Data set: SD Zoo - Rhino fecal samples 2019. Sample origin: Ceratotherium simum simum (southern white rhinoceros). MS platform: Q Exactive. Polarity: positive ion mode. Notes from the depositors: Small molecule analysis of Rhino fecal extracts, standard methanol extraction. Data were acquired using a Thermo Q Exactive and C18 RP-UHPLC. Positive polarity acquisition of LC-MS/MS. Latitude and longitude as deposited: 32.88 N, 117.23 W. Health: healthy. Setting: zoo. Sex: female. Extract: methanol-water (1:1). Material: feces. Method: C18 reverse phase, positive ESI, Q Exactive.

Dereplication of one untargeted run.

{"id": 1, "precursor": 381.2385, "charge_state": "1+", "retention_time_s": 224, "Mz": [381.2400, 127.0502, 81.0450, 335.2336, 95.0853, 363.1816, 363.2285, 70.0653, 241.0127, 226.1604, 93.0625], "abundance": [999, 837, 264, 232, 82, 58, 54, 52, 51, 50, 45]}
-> Ion formula probably C20H33N2O5+.
Peak formulas, by exact mass: 381.2400: C20H33N2O5+ precursor; 363.2285: C20H31N2O4+; 335.2336: C19H31N2O3+; 127.0502: C5H7N2O2+; 95.0853: C7H11+; 81.0450: C4H5N2+; 70.0653: C4H8N+

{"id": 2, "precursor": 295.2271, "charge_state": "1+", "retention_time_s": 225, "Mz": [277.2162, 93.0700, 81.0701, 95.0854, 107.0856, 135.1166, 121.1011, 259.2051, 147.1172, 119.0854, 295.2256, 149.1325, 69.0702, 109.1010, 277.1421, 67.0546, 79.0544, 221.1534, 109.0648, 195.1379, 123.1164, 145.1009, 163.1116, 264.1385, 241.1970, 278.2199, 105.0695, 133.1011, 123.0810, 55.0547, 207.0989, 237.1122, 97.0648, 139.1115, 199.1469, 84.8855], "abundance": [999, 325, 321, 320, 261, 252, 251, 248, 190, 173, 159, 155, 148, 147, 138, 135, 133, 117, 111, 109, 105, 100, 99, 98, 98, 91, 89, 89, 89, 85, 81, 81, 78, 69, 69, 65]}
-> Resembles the [M+H-2H2O]+ spectrum of FA 18:2;O3 (m/z 293.2111); the precursor differs by +H2. Ion formula C18H31O3+. The scaffold is a hypothesis.
Peak formulas, by exact mass: 295.2256: C18H31O3+ precursor; 277.2162: C18H29O2+; 259.2051: C18H27O+; 163.1116: C11H15O+; 149.1325: C11H17+; 147.1172: C11H15+; 145.1009: C11H13+; 139.1115: C9H15O+; 135.1166: C10H15+; 133.1011: C10H13+; 123.1164: C9H15+; 123.0810: C8H11O+; 121.1011: C9H13+; 119.0854: C9H11+; 109.1010: C8H13+; 109.0648: C7H9O+; 107.0856: C8H11+; 105.0695: C8H9+; 97.0648: C6H9O+; 95.0854: C7H11+; 93.0700: C7H9+; 81.0701: C6H9+; 79.0544: C6H7+; 69.0702: C5H9+; 67.0546: C5H7+; 55.0547: C4H7+

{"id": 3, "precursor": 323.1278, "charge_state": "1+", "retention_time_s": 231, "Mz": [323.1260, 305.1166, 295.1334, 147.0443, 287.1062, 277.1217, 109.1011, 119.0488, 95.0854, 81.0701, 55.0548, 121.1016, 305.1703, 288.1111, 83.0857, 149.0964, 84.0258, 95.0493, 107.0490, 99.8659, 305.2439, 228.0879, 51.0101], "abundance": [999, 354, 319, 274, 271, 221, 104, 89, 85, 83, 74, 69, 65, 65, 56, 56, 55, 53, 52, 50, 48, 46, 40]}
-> Composition C20H19O4+; not identified further.
Peak formulas, by exact mass: 323.1260: C20H19O4+ precursor; 305.1166: C20H17O3+; 295.1334: C19H19O3+; 287.1062: C20H15O2+; 277.1217: C19H17O2+; 149.0964: C10H13O+; 147.0443: C9H7O2+; 121.1016: C9H13+; 119.0488: C8H7O+; 109.1011: C8H13+; 107.0490: C7H7O+; 95.0854: C7H11+; 95.0493: C6H7O+; 83.0857: C6H11+; 81.0701: C6H9+; 55.0548: C4H7+

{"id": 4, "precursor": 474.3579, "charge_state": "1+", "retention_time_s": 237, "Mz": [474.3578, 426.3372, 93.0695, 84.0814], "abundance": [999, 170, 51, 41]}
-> Composition C29H48NO4+; not identified further.
Peak formulas, by exact mass: 474.3578: C29H48NO4+ precursor; 426.3372: C28H44NO2+; 93.0695: C7H9+; 84.0814: C5H10N+

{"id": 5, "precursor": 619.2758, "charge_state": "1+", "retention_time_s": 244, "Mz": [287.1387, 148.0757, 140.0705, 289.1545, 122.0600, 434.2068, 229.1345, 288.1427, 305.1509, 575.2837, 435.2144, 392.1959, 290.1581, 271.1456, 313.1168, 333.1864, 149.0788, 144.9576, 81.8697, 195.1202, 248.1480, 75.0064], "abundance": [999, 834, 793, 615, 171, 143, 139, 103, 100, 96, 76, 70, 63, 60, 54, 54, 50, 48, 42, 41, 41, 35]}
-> Ion C33H39N4O8+, likely [M+H]+ of C33H38N4O8; structure open.
Peak formulas, by exact mass: 434.2068: C25H28N3O4+; 392.1959: C23H26N3O3+; 289.1545: C16H21N2O3+; 287.1387: C16H19N2O3+; 229.1345: C14H17N2O+; 148.0757: C9H10NO+; 140.0705: C7H10NO2+; 122.0600: C7H8NO+
Possible structures for C33H38N4O8 [M+H]+ (probability): C=CC1=C(C)C(Cc2[nH]c(C3c4[nH]c(CC5NC(=O)C(C)=C5CCO)c(C)c4C(=O)C3C(=O)O)c(CCC(=O)O)c2C)NC1=O (in silico) (0.19); other (0.81)

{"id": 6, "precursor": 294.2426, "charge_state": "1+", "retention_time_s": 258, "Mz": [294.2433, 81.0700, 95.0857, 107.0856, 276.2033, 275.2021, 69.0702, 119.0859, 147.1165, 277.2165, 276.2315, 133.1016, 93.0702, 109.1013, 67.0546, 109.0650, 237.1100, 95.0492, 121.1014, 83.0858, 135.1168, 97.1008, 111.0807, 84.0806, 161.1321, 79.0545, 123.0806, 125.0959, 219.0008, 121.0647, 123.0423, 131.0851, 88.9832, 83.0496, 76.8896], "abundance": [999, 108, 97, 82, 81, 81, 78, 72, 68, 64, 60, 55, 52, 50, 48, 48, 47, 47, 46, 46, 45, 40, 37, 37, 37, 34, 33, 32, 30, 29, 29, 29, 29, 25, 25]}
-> Composition C18H32NO2+; not identified further.
Peak formulas, by exact mass: 294.2433: C18H32NO2+ precursor; 277.2165: C18H29O2+; 276.2315: C18H30NO+; 161.1321: C12H17+; 147.1165: C11H15+; 135.1168: C10H15+; 133.1016: C10H13+; 131.0851: C10H11+; 125.0959: C8H13O+; 123.0806: C8H11O+; 121.1014: C9H13+; 121.0647: C8H9O+; 119.0859: C9H11+; 111.0807: C7H11O+; 109.1013: C8H13+; 109.0650: C7H9O+; 107.0856: C8H11+; 97.1008: C7H13+; 95.0857: C7H11+; 95.0492: C6H7O+; 93.0702: C7H9+; 83.0858: C6H11+; 83.0496: C5H7O+; 81.0700: C6H9+; 79.0545: C6H7+; 69.0702: C5H9+; 67.0546: C5H7+

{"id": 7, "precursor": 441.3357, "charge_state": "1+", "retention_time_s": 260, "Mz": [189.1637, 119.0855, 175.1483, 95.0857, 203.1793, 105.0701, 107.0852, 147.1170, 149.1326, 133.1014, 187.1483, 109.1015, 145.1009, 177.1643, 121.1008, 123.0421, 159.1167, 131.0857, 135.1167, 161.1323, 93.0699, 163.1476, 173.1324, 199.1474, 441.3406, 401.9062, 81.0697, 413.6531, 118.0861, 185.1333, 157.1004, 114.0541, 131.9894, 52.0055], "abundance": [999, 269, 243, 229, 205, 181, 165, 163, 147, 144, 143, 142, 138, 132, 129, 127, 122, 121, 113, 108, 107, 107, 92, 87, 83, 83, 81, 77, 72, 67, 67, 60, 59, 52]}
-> Composition C29H45O3+; not identified further.
Peak formulas, by exact mass: 441.3406: C29H45O3+ precursor; 203.1793: C15H23+; 199.1474: C15H19+; 189.1637: C14H21+; 187.1483: C14H19+; 185.1333: C14H17+; 177.1643: C13H21+; 175.1483: C13H19+; 173.1324: C13H17+; 163.1476: C12H19+; 161.1323: C12H17+; 159.1167: C12H15+; 157.1004: C12H13+; 149.1326: C11H17+; 147.1170: C11H15+; 145.1009: C11H13+; 135.1167: C10H15+; 133.1014: C10H13+; 131.0857: C10H11+; 121.1008: C9H13+; 119.0855: C9H11+; 109.1015: C8H13+; 107.0852: C8H11+; 105.0701: C8H9+; 95.0857: C7H11+; 93.0699: C7H9+; 81.0697: C6H9+

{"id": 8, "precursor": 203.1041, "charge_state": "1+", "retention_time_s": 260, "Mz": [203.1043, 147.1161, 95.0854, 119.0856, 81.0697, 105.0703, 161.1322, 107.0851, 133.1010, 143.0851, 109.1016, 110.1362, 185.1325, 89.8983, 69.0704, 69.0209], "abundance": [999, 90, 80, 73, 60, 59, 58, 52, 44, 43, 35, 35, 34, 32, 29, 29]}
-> Composition C11H16NaO2+; not identified further.
Peak formulas, by exact mass: 203.1043: C11H16NaO2+ precursor; 143.0851: C11H11+; 133.1010: C10H13+; 119.0856: C9H11+; 109.1016: C8H13+; 107.0851: C8H11+; 105.0703: C8H9+; 95.0854: C7H11+; 81.0697: C6H9+; 69.0704: C5H9+

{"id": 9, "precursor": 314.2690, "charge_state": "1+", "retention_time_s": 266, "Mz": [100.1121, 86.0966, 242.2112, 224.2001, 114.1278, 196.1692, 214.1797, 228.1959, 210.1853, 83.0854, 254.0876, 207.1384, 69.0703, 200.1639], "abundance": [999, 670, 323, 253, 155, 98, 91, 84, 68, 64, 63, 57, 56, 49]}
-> Composition C18H36NO3+; not identified further.
Peak formulas, by exact mass: 242.2112: C14H28NO2+; 228.1959: C13H26NO2+; 224.2001: C14H26NO+; 214.1797: C12H24NO2+; 210.1853: C13H24NO+; 200.1639: C11H22NO2+; 196.1692: C12H22NO+; 114.1278: C7H16N+; 100.1121: C6H14N+; 86.0966: C5H12N+; 83.0854: C6H11+; 69.0703: C5H9+

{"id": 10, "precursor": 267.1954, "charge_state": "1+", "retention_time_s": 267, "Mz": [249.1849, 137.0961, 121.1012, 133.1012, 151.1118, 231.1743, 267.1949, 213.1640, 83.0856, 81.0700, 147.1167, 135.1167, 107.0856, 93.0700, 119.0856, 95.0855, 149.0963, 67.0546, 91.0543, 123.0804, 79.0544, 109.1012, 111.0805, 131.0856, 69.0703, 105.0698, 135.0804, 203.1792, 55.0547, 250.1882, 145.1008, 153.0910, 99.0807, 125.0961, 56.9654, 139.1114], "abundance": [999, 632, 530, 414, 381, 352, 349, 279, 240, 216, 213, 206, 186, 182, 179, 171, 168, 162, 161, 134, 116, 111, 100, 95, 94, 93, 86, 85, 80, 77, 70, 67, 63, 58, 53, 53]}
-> Composition C16H27O3+; not identified further.
Peak formulas, by exact mass: 267.1949: C16H27O3+ precursor; 249.1849: C16H25O2+; 231.1743: C16H23O+; 213.1640: C16H21+; 203.1792: C15H23+; 153.0910: C9H13O2+; 151.1118: C10H15O+; 149.0963: C10H13O+; 147.1167: C11H15+; 145.1008: C11H13+; 139.1114: C9H15O+; 137.0961: C9H13O+; 135.1167: C10H15+; 135.0804: C9H11O+; 133.1012: C10H13+; 131.0856: C10H11+; 125.0961: C8H13O+; 123.0804: C8H11O+; 121.1012: C9H13+; 119.0856: C9H11+; 111.0805: C7H11O+; 109.1012: C8H13+; 107.0856: C8H11+; 105.0698: C8H9+; 99.0807: C6H11O+; 95.0855: C7H11+; 93.0700: C7H9+; 91.0543: C7H7+; 83.0856: C6H11+; 81.0700: C6H9+; 79.0544: C6H7+; 69.0703: C5H9+; 67.0546: C5H7+; 55.0547: C4H7+

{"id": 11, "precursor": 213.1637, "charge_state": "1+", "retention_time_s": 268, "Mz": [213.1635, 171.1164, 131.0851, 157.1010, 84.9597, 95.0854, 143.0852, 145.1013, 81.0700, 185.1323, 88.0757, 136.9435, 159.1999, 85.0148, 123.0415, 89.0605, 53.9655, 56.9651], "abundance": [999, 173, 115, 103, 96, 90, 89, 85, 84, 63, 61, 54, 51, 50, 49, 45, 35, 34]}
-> Composition C16H21+; not identified further.
Peak formulas, by exact mass: 213.1635: C16H21+ precursor; 185.1323: C14H17+; 171.1164: C13H15+; 157.1010: C12H13+; 145.1013: C11H13+; 143.0852: C11H11+; 131.0851: C10H11+; 95.0854: C7H11+; 81.0700: C6H9+

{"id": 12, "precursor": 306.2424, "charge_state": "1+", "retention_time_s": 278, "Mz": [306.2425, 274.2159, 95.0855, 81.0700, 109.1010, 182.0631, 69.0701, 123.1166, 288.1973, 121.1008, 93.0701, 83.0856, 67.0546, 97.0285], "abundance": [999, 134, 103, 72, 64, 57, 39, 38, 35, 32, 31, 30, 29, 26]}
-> Composition C19H32NO2+; not identified further.
Peak formulas, by exact mass: 306.2425: C19H32NO2+ precursor; 274.2159: C18H28NO+; 123.1166: C9H15+; 121.1008: C9H13+; 109.1010: C8H13+; 97.0285: C5H5O2+; 95.0855: C7H11+; 93.0701: C7H9+; 83.0856: C6H11+; 81.0700: C6H9+; 69.0701: C5H9+; 67.0546: C5H7+

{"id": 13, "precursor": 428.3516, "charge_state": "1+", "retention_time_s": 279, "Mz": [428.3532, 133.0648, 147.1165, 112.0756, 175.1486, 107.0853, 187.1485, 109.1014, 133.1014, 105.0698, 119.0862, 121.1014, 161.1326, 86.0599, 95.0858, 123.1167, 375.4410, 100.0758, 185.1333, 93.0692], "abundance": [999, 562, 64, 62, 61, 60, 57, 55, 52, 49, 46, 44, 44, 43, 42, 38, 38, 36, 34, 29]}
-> Composition C28H46NO2+; not identified further.
Peak formulas, by exact mass: 428.3532: C28H46NO2+ precursor; 187.1485: C14H19+; 185.1333: C14H17+; 175.1486: C13H19+; 161.1326: C12H17+; 147.1165: C11H15+; 133.1014: C10H13+; 133.0648: C9H9O+; 123.1167: C9H15+; 121.1014: C9H13+; 119.0862: C9H11+; 112.0756: C6H10NO+; 109.1014: C8H13+; 107.0853: C8H11+; 105.0698: C8H9+; 100.0758: C5H10NO+; 95.0858: C7H11+; 93.0692: C7H9+; 86.0599: C4H8NO+

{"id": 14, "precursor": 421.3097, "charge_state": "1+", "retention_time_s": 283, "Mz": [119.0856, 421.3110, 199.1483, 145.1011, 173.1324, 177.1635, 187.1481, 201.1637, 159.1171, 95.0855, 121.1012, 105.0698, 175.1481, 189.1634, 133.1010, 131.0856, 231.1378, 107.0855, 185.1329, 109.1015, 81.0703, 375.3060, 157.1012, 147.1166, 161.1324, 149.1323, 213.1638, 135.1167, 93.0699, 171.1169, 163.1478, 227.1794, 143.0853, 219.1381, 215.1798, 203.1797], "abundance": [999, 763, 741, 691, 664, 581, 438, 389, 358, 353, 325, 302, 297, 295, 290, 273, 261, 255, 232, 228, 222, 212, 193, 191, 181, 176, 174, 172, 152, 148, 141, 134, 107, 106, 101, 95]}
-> Composition C29H41O2+; not identified further.
Peak formulas, by exact mass: 421.3110: C29H41O2+ precursor; 231.1378: C15H19O2+; 227.1794: C17H23+; 219.1381: C14H19O2+; 215.1798: C16H23+; 213.1638: C16H21+; 203.1797: C15H23+; 201.1637: C15H21+; 199.1483: C15H19+; 189.1634: C14H21+; 187.1481: C14H19+; 185.1329: C14H17+; 177.1635: C13H21+; 175.1481: C13H19+; 173.1324: C13H17+; 171.1169: C13H15+; 163.1478: C12H19+; 161.1324: C12H17+; 159.1171: C12H15+; 157.1012: C12H13+; 149.1323: C11H17+; 147.1166: C11H15+; 145.1011: C11H13+; 143.0853: C11H11+; 135.1167: C10H15+; 133.1010: C10H13+; 131.0856: C10H11+; 121.1012: C9H13+; 119.0856: C9H11+; 109.1015: C8H13+; 107.0855: C8H11+; 105.0698: C8H9+; 95.0855: C7H11+; 93.0699: C7H9+; 81.0703: C6H9+

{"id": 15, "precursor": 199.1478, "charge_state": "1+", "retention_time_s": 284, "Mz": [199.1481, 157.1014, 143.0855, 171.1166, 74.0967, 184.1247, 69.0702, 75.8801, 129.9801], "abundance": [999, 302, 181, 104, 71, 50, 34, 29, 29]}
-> Composition C15H19+; not identified further.
Peak formulas, by exact mass: 199.1481: C15H19+ precursor; 184.1247: C14H16+•; 171.1166: C13H15+; 157.1014: C12H13+; 143.0855: C11H11+; 69.0702: C5H9+

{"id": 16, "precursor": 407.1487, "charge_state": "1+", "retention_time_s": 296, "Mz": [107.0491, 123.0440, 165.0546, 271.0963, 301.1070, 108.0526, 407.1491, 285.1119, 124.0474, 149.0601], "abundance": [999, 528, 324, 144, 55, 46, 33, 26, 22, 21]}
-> Ion formula probably C24H23O6+.
Peak formulas, by exact mass: 407.1491: C24H23O6+ precursor; 301.1070: C17H17O5+; 271.0963: C16H15O4+; 165.0546: C9H9O3+; 123.0440: C7H7O2+; 107.0491: C7H7O+

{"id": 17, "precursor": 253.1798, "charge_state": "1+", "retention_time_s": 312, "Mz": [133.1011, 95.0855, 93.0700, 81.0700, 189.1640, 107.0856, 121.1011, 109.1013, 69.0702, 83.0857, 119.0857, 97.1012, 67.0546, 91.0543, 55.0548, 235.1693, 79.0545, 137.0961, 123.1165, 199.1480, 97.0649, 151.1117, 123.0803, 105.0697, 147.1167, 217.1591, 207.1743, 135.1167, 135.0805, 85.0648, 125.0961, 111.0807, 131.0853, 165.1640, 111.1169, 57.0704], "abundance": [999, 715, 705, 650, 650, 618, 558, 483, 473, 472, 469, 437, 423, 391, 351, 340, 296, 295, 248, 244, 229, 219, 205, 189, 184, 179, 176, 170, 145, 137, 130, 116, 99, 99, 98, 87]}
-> Composition C15H25O3+; not identified further.
Peak formulas, by exact mass: 235.1693: C15H23O2+; 217.1591: C15H21O+; 207.1743: C14H23O+; 199.1480: C15H19+; 189.1640: C14H21+; 165.1640: C12H21+; 151.1117: C10H15O+; 147.1167: C11H15+; 137.0961: C9H13O+; 135.1167: C10H15+; 135.0805: C9H11O+; 133.1011: C10H13+; 131.0853: C10H11+; 125.0961: C8H13O+; 123.1165: C9H15+; 123.0803: C8H11O+; 121.1011: C9H13+; 119.0857: C9H11+; 111.1169: C8H15+; 111.0807: C7H11O+; 109.1013: C8H13+; 107.0856: C8H11+; 105.0697: C8H9+; 97.1012: C7H13+; 97.0649: C6H9O+; 95.0855: C7H11+; 93.0700: C7H9+; 91.0543: C7H7+; 85.0648: C5H9O+; 83.0857: C6H11+; 81.0700: C6H9+; 79.0545: C6H7+; 69.0702: C5H9+; 67.0546: C5H7+; 57.0704: C4H9+; 55.0548: C4H7+

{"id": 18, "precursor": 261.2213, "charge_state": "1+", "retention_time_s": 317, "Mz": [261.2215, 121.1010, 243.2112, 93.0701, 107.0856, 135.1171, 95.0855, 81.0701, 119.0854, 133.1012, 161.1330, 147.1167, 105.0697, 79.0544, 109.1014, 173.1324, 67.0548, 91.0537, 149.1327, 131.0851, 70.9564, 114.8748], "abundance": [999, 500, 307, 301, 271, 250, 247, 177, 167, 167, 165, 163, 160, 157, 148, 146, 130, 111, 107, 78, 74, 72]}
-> Composition C18H29O+; not identified further.
Peak formulas, by exact mass: 261.2215: C18H29O+ precursor; 243.2112: C18H27+; 173.1324: C13H17+; 161.1330: C12H17+; 149.1327: C11H17+; 147.1167: C11H15+; 135.1171: C10H15+; 133.1012: C10H13+; 131.0851: C10H11+; 121.1010: C9H13+; 119.0854: C9H11+; 109.1014: C8H13+; 107.0856: C8H11+; 105.0697: C8H9+; 95.0855: C7H11+; 93.0701: C7H9+; 91.0537: C7H7+; 81.0701: C6H9+; 79.0544: C6H7+; 67.0548: C5H7+
